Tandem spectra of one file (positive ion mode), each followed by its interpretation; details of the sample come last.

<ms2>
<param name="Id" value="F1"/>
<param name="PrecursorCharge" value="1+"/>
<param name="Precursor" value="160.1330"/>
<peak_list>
<ion mz="50.0155" intensity="0.111" ion="C4H2+•"/>
<ion mz="53.0026" intensity="0.055" ion="C3HO+"/>
<ion mz="53.0389" intensity="0.172" ion="C4H5+"/>
<ion mz="55.0546" intensity="0.730" ion="C4H7+"/>
<ion mz="56.9651" intensity="0.109"/>
<ion mz="58.0654" intensity="0.123" ion="C3H8N+"/>
<ion mz="59.0495" intensity="0.149" ion="C3H7O+"/>
<ion mz="60.0810" intensity="0.557" ion="C3H10N+"/>
<ion mz="95.0491" intensity="0.293"/>
<ion mz="96.0525" intensity="0.205"/>
<ion mz="98.0965" intensity="0.150" ion="C6H12N+ loss of C2H6O2"/>
<ion mz="99.0996" intensity="0.352"/>
<ion mz="101.0596" intensity="0.360" ion="C5H9O2+ loss of C3H9N"/>
<ion mz="160.1333" intensity="1.000" ion="C8H18NO2+ precursor"/>
</peak_list>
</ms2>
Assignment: Composition C8H18NO2+; not identified further. (p = 1.00). Elutes at 1.7 min.

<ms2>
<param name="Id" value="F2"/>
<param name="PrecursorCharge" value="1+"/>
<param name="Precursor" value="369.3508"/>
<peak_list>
<ion mz="55.0545" intensity="0.287" ion="C4H7+"/>
<ion mz="67.0544" intensity="0.266" ion="C5H7+"/>
<ion mz="69.0699" intensity="0.148" ion="C5H9+"/>
<ion mz="79.0542" intensity="0.225" ion="C6H7+"/>
<ion mz="81.0699" intensity="0.337" ion="C6H9+"/>
<ion mz="91.0542" intensity="0.256" ion="C7H7+"/>
<ion mz="95.0491" intensity="0.136"/>
<ion mz="95.0855" intensity="0.324" ion="C7H11+"/>
<ion mz="105.0699" intensity="0.170" ion="C8H9+"/>
<ion mz="109.1012" intensity="0.232" ion="C8H13+"/>
<ion mz="135.1168" intensity="0.202" ion="C10H15+"/>
<ion mz="147.1167" intensity="0.366" ion="C11H15+"/>
<ion mz="161.1322" intensity="0.218" ion="C12H17+"/>
<ion mz="369.3510" intensity="1.000" ion="C27H45+ precursor"/>
</peak_list>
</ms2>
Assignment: Composition C27H45+; not identified further. (p = 1.00). Elutes at 10.3 min.

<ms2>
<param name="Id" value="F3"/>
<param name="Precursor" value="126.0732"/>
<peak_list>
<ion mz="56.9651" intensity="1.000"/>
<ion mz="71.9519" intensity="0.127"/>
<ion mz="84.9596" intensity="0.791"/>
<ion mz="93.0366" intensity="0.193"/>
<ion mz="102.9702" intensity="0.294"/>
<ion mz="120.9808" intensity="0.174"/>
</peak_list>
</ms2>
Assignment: No annotation. Elutes at 2.8 min.

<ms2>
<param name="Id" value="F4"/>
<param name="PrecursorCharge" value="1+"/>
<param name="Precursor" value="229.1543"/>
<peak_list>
<ion mz="58.0654" intensity="0.171" ion="C3H8N+"/>
<ion mz="59.0732" intensity="0.041"/>
<ion mz="60.0810" intensity="0.112" ion="C3H10N+"/>
<ion mz="68.0496" intensity="0.035" ion="C4H6N+"/>
<ion mz="70.0652" intensity="0.770" ion="C4H8N+"/>
<ion mz="114.0548" intensity="0.047" ion="C5H8NO2+"/>
<ion mz="114.0914" intensity="0.036" ion="C6H12NO+"/>
<ion mz="142.0862" intensity="0.233" ion="C7H12NO2+ loss of C4H9NO"/>
<ion mz="173.9848" intensity="0.032"/>
<ion mz="201.9795" intensity="0.035"/>
<ion mz="229.1546" intensity="1.000" ion="C11H21N2O3+ precursor"/>
</peak_list>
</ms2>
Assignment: Composition C11H21N2O3+; not identified further. (p = 1.00). Elutes at 1.8 min.
Possible structures for C11H20N2O3 [M]+ (probability): Tmap, CC(C(=O)N1CCCC1C(=O)[O-])[N+](C)(C)C (0.30); something else (0.70)

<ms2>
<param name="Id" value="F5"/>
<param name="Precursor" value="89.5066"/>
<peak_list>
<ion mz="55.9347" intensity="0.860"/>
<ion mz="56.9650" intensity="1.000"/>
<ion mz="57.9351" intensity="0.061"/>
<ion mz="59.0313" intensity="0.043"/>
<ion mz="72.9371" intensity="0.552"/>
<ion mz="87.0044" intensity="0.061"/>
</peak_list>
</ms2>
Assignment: Unassigned. Elutes at 10.3 min.

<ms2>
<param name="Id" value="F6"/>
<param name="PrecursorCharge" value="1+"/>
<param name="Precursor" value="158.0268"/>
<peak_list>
<ion mz="50.0155" intensity="0.397" ion="C4H2+•"/>
<ion mz="51.0233" intensity="0.348" ion="C4H3+"/>
<ion mz="53.0389" intensity="0.407" ion="C4H5+"/>
<ion mz="55.9347" intensity="0.087"/>
<ion mz="77.0384" intensity="0.135" ion="C6H5+ loss of H3NO2S"/>
<ion mz="95.0491" intensity="1.000" ion="C6H7O+ loss of HNOS"/>
<ion mz="96.0525" intensity="0.071"/>
<ion mz="97.0075" intensity="0.275"/>
<ion mz="105.0447" intensity="0.202"/>
<ion mz="106.9918" intensity="0.047"/>
<ion mz="125.0025" intensity="0.155"/>
<ion mz="141.0004" intensity="0.280"/>
</peak_list>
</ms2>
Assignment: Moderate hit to Benzenesulfonamide, NS(=O)(=O)c1ccccc1; C6H7NO2S as [M+H]+. The formula is firmer than the structure. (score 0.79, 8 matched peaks). Elutes at 2.2 min.

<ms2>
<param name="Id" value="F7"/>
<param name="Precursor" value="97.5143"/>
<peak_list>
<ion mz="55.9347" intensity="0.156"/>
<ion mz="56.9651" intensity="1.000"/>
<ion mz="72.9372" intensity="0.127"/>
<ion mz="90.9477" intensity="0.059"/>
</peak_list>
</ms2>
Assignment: Not annotated. Elutes at 10.3 min.

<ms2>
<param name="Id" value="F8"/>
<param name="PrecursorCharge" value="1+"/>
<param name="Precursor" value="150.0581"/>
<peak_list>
<ion mz="56.0498" intensity="1.000" ion="C3H6N+ loss of C2H6O2S"/>
<ion mz="56.9651" intensity="0.043"/>
<ion mz="61.0109" intensity="0.799" ion="C2H5S+ loss of C3H7NO2"/>
<ion mz="102.0549" intensity="0.137" ion="C4H8NO2+ loss of CH4S"/>
<ion mz="104.0528" intensity="0.593" ion="C4H10NS+ loss of CH2O2"/>
<ion mz="133.0318" intensity="0.320" ion="C5H9O2S+ loss of NH3"/>
<ion mz="150.0585" intensity="0.045" ion="C5H12NO2S+ precursor"/>
</peak_list>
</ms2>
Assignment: Level 2: Methionine | C5H11NO2S | [M+H]+ | CSCCC(N)C(=O)O. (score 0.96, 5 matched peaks). Elutes at 1.7 min.

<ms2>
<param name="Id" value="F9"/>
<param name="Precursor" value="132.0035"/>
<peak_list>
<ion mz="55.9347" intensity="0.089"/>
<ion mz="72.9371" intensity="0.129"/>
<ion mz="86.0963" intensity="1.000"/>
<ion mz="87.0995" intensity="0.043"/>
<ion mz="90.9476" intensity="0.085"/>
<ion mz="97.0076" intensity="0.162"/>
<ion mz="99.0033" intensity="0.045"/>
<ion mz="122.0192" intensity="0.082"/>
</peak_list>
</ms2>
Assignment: No confident match or formula. Elutes at 2.3 min.

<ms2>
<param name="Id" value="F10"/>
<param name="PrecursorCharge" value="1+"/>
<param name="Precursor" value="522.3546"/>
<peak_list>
<ion mz="55.0545" intensity="0.049" ion="C4H7+"/>
<ion mz="56.0499" intensity="0.048" ion="C3H6N+"/>
<ion mz="60.0810" intensity="0.267" ion="C3H10N+"/>
<ion mz="71.0731" intensity="0.346"/>
<ion mz="86.0961" intensity="0.297" ion="C5H12N+"/>
<ion mz="91.9248" intensity="0.194"/>
<ion mz="98.9843" intensity="0.244" ion="H4O4P+"/>
<ion mz="104.1069" intensity="0.835" ion="C5H14NO+"/>
<ion mz="124.9998" intensity="0.086" ion="C2H6O4P+"/>
<ion mz="184.0734" intensity="1.000" ion="C5H15NO4P+"/>
<ion mz="417.4386" intensity="0.045"/>
<ion mz="522.3563" intensity="0.440" ion="C26H53NO7P+ precursor"/>
</peak_list>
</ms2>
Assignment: [M+H]+ of LPC 18:1, C26H52NO7P (rule-based lipid annotation). Elutes at 10.1 min.

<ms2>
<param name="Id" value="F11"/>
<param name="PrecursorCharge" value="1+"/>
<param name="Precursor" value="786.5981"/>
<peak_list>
<ion mz="60.0810" intensity="0.099" ion="C3H10N+"/>
<ion mz="71.0730" intensity="0.063"/>
<ion mz="86.0963" intensity="0.530" ion="C5H12N+"/>
<ion mz="98.9841" intensity="0.061" ion="H4O4P+"/>
<ion mz="124.9998" intensity="0.373" ion="C2H6O4P+"/>
<ion mz="184.0733" intensity="1.000" ion="C5H15NO4P+"/>
<ion mz="185.0776" intensity="0.040"/>
<ion mz="786.6004" intensity="0.059" ion="C44H85NO8P+ precursor"/>
</peak_list>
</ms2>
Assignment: Lipid: PC 36:2 (C44H84NO8P, [M+H]+). Elutes at 12.1 min.

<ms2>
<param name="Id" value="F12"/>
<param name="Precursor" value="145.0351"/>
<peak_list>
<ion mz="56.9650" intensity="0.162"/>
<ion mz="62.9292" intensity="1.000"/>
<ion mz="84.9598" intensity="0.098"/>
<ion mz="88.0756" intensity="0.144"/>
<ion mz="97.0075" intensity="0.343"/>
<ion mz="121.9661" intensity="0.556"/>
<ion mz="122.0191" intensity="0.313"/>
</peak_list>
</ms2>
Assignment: No confident match or formula. Elutes at 10.1 min.

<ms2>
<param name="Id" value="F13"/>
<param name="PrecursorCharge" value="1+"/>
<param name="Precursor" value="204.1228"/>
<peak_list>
<ion mz="60.0810" intensity="0.180" ion="C3H10N+ protonated trimethylamine"/>
<ion mz="85.0284" intensity="1.000" ion="C4H5O2+ acylcarnitine marker"/>
<ion mz="145.0497" intensity="0.090" ion="C6H9O4+ loss of C3H9N"/>
<ion mz="204.1230" intensity="0.365" ion="C9H18NO4+ precursor"/>
</peak_list>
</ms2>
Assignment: Putatively Acetylcarnitine (C9H18NO4, [M]+): C[N+](C)(C)CC(CC(=O)O)OC(C)=O Lipid shorthand: CAR 2:0. Elutes at 1.7 min.

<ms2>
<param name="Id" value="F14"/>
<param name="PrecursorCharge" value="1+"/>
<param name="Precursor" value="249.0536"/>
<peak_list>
<ion mz="56.0497" intensity="0.061" ion="C3H6N+"/>
<ion mz="56.9651" intensity="0.077"/>
<ion mz="57.9874" intensity="0.314"/>
<ion mz="58.9953" intensity="0.817" ion="C2H3S+"/>
<ion mz="76.0393" intensity="0.083" ion="C2H6NO2+"/>
<ion mz="86.9898" intensity="0.080" ion="C3H3OS+"/>
<ion mz="88.0392" intensity="0.093" ion="C3H6NO2+"/>
<ion mz="100.0215" intensity="0.750" ion="C4H6NS+"/>
<ion mz="116.0164" intensity="0.299" ion="C4H6NOS+"/>
<ion mz="146.0270" intensity="0.189" ion="C5H8NO2S+"/>
<ion mz="162.0219" intensity="0.074" ion="C5H8NO3S+ loss of C3H5NO2"/>
<ion mz="203.0484" intensity="1.000" ion="C7H11N2O3S+ loss of CH2O2"/>
<ion mz="204.0514" intensity="0.068"/>
<ion mz="249.0536" intensity="0.198" ion="C8H13N2O5S+ precursor"/>
</peak_list>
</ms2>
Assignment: Likely formula C8H12N2O5S ([M+H]+, ion C8H13N2O5S+). (p = 0.99). Elutes at 1.8 min.
Possible structures for C8H12N2O5S [M+H]+ (probability): O=C(O)CNC(=O)C1CSCC(C(=O)O)N1 (in silico) (0.09); CC1(C(=O)O)NC(C(=O)NCC(=O)O)CS1 (in silico) (0.08); something else (0.83)

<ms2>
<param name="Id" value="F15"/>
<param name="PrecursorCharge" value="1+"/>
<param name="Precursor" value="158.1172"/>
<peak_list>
<ion mz="50.0155" intensity="0.370" ion="C4H2+•"/>
<ion mz="51.0233" intensity="0.339" ion="C4H3+"/>
<ion mz="53.0389" intensity="0.431" ion="C4H5+"/>
<ion mz="55.9347" intensity="0.119"/>
<ion mz="72.9371" intensity="0.045"/>
<ion mz="77.0385" intensity="0.136" ion="C6H5+ loss of C2H11NO2"/>
<ion mz="95.0491" intensity="1.000" ion="C6H7O+ loss of C2H9NO"/>
<ion mz="96.0524" intensity="0.068"/>
<ion mz="97.0075" intensity="0.233"/>
<ion mz="105.0447" intensity="0.185"/>
<ion mz="106.9920" intensity="0.058"/>
<ion mz="125.0024" intensity="0.176"/>
<ion mz="141.0004" intensity="0.344"/>
</peak_list>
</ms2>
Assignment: Composition C8H16NO2+; not identified further. (p = 0.99). Elutes at 3.2 min.

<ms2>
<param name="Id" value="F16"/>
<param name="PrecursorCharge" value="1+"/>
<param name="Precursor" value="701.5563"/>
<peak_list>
<ion mz="60.0810" intensity="0.089" ion="C3H10N+"/>
<ion mz="71.0730" intensity="0.082"/>
<ion mz="86.0963" intensity="0.435" ion="C5H12N+"/>
<ion mz="98.9841" intensity="0.107" ion="H4O4P+"/>
<ion mz="104.1070" intensity="0.044" ion="C5H14NO+"/>
<ion mz="124.9998" intensity="0.355" ion="C2H6O4P+"/>
<ion mz="184.0732" intensity="1.000" ion="C5H15NO4P+"/>
<ion mz="701.5578" intensity="0.109" ion="C39H78N2O6P+ precursor"/>
</peak_list>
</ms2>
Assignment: Level 3: SM 34:2;O2 | C39H77N2O6P | [M+H]+. Elutes at 12.1 min.

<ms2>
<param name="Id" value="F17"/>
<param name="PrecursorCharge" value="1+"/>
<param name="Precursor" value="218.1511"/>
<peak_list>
<ion mz="50.0155" intensity="0.603" ion="C4H2+•"/>
<ion mz="51.0233" intensity="0.782" ion="C4H3+"/>
<ion mz="52.0267" intensity="0.215"/>
<ion mz="53.0389" intensity="0.511" ion="C4H5+"/>
<ion mz="56.9650" intensity="0.255"/>
<ion mz="95.0491" intensity="1.000" ion="C6H7O+"/>
<ion mz="96.0524" intensity="0.399"/>
<ion mz="105.0448" intensity="0.279"/>
<ion mz="141.0002" intensity="0.317"/>
<ion mz="142.9961" intensity="0.191"/>
<ion mz="143.9997" intensity="0.198"/>
<ion mz="161.0258" intensity="0.303"/>
<ion mz="194.9432" intensity="0.278"/>
<ion mz="218.1513" intensity="0.876" ion="C12H21NNaO+ precursor"/>
</peak_list>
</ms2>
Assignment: Composition C12H21NNaO+; not identified further. This ion alone may not settle the call. (p = 0.97). Elutes at 2.6 min.

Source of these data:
Organism: Homo sapiens
MS platform: Q Exactive
Clinical group: first episode psychosis
Material: plasma
Project: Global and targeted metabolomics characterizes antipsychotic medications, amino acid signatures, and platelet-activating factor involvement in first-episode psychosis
